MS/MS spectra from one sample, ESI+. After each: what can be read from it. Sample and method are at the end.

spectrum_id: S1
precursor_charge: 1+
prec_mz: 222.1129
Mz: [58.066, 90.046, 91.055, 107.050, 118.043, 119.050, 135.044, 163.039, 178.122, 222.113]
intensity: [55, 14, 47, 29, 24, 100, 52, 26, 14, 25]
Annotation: Assigned ions: 119.050 C8H7O+, 58.066 C3H8N+. The ion is C12H16NO3+. Retention time: 8.3 min. Collision energy 20.

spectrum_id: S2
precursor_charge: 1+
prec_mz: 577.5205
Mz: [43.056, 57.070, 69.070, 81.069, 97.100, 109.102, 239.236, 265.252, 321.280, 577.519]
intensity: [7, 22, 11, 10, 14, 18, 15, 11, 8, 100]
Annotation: The ion is C37H69O4+. Retention time: 8.3 min. Collision energy 20.

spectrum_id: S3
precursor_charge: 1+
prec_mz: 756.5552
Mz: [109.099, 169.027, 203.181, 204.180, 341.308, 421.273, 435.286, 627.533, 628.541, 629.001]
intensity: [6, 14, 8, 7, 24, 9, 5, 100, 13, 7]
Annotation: Assigned ions: 628.541 C37H75NO4P+, 627.533 C41H71O4+, 169.027 C4H10O5P+. The ion is C42H79NO8P+. Retention time: 8.3 min. Collision energy 20.

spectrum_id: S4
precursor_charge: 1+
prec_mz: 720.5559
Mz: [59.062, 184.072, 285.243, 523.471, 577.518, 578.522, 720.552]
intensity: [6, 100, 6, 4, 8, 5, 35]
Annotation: Lipid: PC 31:0 (C39H78NO8P, [M+H]+). Retention time: 8.3 min. Collision energy 20.

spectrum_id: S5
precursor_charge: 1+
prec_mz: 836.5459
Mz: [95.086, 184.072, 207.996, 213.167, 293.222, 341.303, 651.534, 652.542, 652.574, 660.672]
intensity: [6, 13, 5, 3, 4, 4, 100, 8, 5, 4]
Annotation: Assigned ions: 652.542 C39H75NO4P+, 95.086 C7H11+. Fragments are those of a phosphatidylserine. Mass fits PS 40:6, C46H78NO10P, as [M+H]+. Retention time: 8.2 min. Collision energy 20.

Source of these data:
Species named by the depositors: Mesocricetus auratus
Acquired on: Agilent 6545 QTOF
Run details: material: Brain; chromatography: Reversed phase; Agilent InfinityLab Poroshell 120 EC-C18 (100 x 3mm,2.7um)
Data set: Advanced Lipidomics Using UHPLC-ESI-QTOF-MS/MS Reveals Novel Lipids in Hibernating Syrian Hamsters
